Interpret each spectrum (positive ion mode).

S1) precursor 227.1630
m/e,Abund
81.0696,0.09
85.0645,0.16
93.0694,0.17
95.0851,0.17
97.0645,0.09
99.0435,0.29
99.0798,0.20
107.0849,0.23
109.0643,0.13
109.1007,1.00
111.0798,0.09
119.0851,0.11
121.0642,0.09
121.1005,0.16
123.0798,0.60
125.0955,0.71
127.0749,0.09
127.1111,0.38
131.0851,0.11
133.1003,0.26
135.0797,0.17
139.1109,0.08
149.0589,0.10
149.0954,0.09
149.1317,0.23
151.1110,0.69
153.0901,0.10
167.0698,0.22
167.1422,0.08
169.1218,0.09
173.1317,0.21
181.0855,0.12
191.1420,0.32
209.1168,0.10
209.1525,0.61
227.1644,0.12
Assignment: C13H23O3+; most likely C13H22O3 as [M+H]+. No structure assigned. Estimated probability 0.88. RT = 4.8 min.
Peak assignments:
- 81.0696 C6H9+ (C7H14O3 lost)
- 85.0645 C5H9O+ (C8H14O2 lost)
- 93.0694 C7H9+ (C6H14O3 lost)
- 95.0851 C7H11+ (C6H12O3 lost)
- 97.0645 C6H9O+ (C7H14O2 lost)
- 99.0435 C5H7O2+ (C8H16O lost)
- 99.0798 C6H11O+ (C7H12O2 lost)
- 107.0849 C8H11+ (C5H12O3 lost)
- 109.0643 C7H9O+ (C6H14O2 lost)
- 109.1007 C8H13+ (C5H10O3 lost)
- 111.0798 C7H11O+ (C6H12O2 lost)
- 119.0851 C9H11+ (C4H12O3 lost)
- 121.0642 C8H9O+ (C5H14O2 lost)
- 121.1005 C9H13+ (C4H10O3 lost)
- 123.0798 C8H11O+ (C5H12O2 lost)
- 125.0955 C8H13O+ (C5H10O2 lost)
- 127.0749 C7H11O2+ (C6H12O lost)
- 127.1111 C8H15O+ (C5H8O2 lost)
- 131.0851 C10H11+ (C3H12O3 lost)
- 133.1003 C10H13+ (C3H10O3 lost)
- 139.1109 C9H15O+ (C4H8O2 lost)
- 149.0954 C10H13O+ (C3H10O2 lost)
- 149.1317 C11H17+ (C2H6O3 lost)
- 151.1110 C10H15O+ (C3H8O2 lost)
- 153.0901 C9H13O2+ (C4H10O lost)
- 167.1422 C11H19O+ (C2H4O2 lost)
- 169.1218 C10H17O2+ (C3H6O lost)
- 173.1317 C13H17+ (3 H2O lost)
- 191.1420 C13H19O+ (2 H2O lost)
- 209.1525 C13H21O2+ (H2O lost)
- 227.1644 C13H23O3+ precursor
Chance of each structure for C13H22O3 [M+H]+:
- 6,6-dimethyl-2,5,10-undecanetrione, CC(=O)CCCC(C)(C)C(=O)CCC(C)=O: 19%
- something else: 81%

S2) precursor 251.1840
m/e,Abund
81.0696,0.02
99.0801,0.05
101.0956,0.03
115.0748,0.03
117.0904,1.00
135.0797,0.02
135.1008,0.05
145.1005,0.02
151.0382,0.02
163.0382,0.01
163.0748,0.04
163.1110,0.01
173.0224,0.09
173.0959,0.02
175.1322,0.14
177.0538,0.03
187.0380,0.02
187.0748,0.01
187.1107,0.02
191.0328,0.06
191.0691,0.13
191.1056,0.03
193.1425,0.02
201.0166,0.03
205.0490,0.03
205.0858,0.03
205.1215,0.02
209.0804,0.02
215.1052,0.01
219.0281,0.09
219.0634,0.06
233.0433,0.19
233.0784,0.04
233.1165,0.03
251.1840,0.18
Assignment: C12H27O5+; most likely C12H26O5 as [M+H]+. No structure assigned. Likely class: Organooxygen compounds. Estimated probability 0.96. RT = 4.5 min.
Peak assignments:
- 99.0801 C6H11O+ (C6H16O4 lost)
- 117.0904 C6H13O2+ (C6H14O3 lost)
- 135.1008 C6H15O3+ (C6H12O2 lost)
- 175.1322 C9H19O3+ (C3H8O2 lost)
- 251.1840 C12H27O5+ precursor
Chance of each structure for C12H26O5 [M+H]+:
- Tetrapropylene glycol, CC(O)COC(C)COC(C)COC(C)CO: 41%
- 3-[3-[3-(3-hydroxypropoxy)propoxy]propoxy]propan-1-ol, OCCCOCCCOCCCOCCCO: 11%
- CC(O)COC(C)COCC(C)OCC(C)O: 7%
- something else: 41%

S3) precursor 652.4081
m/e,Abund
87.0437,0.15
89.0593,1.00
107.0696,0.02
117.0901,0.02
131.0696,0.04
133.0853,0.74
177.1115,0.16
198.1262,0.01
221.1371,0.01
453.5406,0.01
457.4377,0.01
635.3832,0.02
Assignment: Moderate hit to HO-PEG14-OH, OCCOCCOCCOCCOCCOCCOCCOCCOCCOCCOCCOCCOCCOCCO; C28H58O15 as [M+NH4]+. The formula is firmer than the structure. RT = 4.6 min.
Peak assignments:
- 87.0437 C4H7O2+
- 89.0593 C4H9O2+
- 117.0901 C6H13O2+
- 131.0696 C6H11O3+
- 133.0853 C6H13O3+
- 177.1115 C8H17O4+
- 221.1371 C10H21O5+

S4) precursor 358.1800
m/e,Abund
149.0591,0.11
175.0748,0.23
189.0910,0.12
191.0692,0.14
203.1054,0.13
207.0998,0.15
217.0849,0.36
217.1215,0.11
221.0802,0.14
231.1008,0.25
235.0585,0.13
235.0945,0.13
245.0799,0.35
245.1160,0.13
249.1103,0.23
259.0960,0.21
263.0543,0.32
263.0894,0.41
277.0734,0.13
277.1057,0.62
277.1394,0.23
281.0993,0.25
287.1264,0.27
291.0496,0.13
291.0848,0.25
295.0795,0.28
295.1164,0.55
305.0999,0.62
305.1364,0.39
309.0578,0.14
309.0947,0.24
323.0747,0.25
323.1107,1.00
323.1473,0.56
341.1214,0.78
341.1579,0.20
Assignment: No annotation. RT = 4.5 min

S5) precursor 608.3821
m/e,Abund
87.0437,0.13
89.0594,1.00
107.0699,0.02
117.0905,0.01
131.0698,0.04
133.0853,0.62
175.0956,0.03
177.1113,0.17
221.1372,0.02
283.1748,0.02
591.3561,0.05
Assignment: [M+NH4]+ of C26H54O14. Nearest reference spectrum HO-PEG13-OH, OCCOCCOCCOCCOCCOCCOCCOCCOCCOCCOCCOCCOCCO; the fit is partial, so an isomer is as likely. RT = 4.5 min.
Peak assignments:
- 87.0437 C4H7O2+
- 89.0594 C4H9O2+
- 117.0905 C6H13O2+
- 133.0853 C6H13O3+
- 177.1113 C8H17O4+
- 221.1372 C10H21O5+

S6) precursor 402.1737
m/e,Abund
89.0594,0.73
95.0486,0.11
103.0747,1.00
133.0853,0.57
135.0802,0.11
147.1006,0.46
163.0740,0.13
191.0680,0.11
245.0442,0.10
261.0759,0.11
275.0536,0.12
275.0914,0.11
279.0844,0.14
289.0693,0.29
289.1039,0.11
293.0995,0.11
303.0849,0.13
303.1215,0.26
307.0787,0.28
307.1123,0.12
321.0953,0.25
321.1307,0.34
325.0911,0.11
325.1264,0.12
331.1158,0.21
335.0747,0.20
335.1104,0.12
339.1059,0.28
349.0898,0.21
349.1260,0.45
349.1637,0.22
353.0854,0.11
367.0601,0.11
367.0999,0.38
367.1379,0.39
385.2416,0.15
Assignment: C18H28NO9+; most likely C18H24O9 as [M+NH4]+. No structure assigned. Estimated probability 0.92. RT = 4.2 min.
Peak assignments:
- 89.0594 C4H9O2+
- 95.0486 C6H7O+
- 103.0747 C5H11O2+
- 133.0853 C6H13O3+
- 135.0802 C9H11O+
- 147.1006 C7H15O3+
- 163.0740 C10H11O2+
- 289.0693 C15H13O6+ (C3H15NO3 lost)
- 303.0849 C16H15O6+ (C2H13NO3 lost)
- 303.1215 C17H19O5+ (CH9NO4 lost)
- 321.0953 C16H17O7+ (C2H11NO2 lost)
- 321.1307 C17H21O6+ (CH7NO3 lost)
- 325.0911 C15H17O8+ (C3H11NO lost)
- 325.1264 C16H21O7+ (C2H7NO2 lost)
- 331.1158 C18H19O6+ (H9NO3 lost)
- 335.1104 C17H19O7+ (CH9NO2 lost)
- 339.1059 C16H19O8+ (C2H9NO lost)
- 349.1260 C18H21O7+ (2 H2O + NH3 lost)
- 367.1379 C18H23O8+ (H2O + NH3 lost)

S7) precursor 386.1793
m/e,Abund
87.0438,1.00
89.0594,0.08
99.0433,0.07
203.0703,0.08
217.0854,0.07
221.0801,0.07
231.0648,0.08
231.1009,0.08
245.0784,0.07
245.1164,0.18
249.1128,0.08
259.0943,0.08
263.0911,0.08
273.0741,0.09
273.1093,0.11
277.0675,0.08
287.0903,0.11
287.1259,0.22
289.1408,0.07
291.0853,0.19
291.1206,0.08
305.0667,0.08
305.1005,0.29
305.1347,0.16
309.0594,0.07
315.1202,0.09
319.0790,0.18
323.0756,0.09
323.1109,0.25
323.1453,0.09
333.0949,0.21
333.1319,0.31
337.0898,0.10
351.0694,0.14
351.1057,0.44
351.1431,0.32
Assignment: C18H28NO8+; most likely C18H24O8 as [M+NH4]+. No structure assigned. Estimated probability 0.93. RT = 4.3 min.
Peak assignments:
- 87.0438 C4H7O2+
- 89.0594 C4H9O2+
- 99.0433 C5H7O2+
- 203.0703 C12H11O3+ (C6H17NO5 lost)
- 221.0801 C12H13O4+ (C6H15NO4 lost)
- 245.1164 C15H17O3+ (C3H11NO5 lost)
- 259.0943 C15H15O4+ (C3H13NO4 lost)
- 273.0741 C15H13O5+ (C3H15NO3 lost)
- 287.0903 C16H15O5+ (C2H13NO3 lost)
- 287.1259 C17H19O4+ (CH9NO4 lost)
- 291.0853 C15H15O6+ (C3H13NO2 lost)
- 291.1206 C16H19O5+ (C2H9NO3 lost)
- 305.1005 C16H17O6+ (C2H11NO2 lost)
- 315.1202 C18H19O5+ (H9NO3 lost)
- 323.1109 C16H19O7+ (C2H9NO lost)
- 333.1319 C18H21O6+ (2 H2O + NH3 lost)
- 351.1431 C18H23O7+ (H2O + NH3 lost)

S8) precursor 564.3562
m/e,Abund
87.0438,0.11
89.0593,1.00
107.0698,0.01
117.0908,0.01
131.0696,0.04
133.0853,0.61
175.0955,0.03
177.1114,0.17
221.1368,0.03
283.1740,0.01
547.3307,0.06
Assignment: [M+NH4]+, C24H50O13, OCCOCCOCCOCCOCCOCCOCCOCCOCCOCCOCCOCCO, dodecaethylene glycol [level 2]. RT = 4.4 min.
Peak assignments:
- 87.0438 C4H7O2+
- 89.0593 C4H9O2+ (*CCOCCO)
- 117.0908 C6H13O2+
- 131.0696 C6H11O3+
- 133.0853 C6H13O3+ (*CCOCCOCCO)
- 175.0955 C8H15O4+
- 177.1114 C8H17O4+ (*CCOCCOCCOCCO)
- 221.1368 C10H21O5+ (*CCOCCOCCOCCOCCO)
- 547.3307 C24H51O13+ (NH3 lost)

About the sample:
Source given for the study: environmental samples
MS platform: Q Exactive
Method: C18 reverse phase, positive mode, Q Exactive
Material: soil dissolved organic matter
Extract: solid phase extraction (PPL), methanol
Study: Soil DOM
Keywords: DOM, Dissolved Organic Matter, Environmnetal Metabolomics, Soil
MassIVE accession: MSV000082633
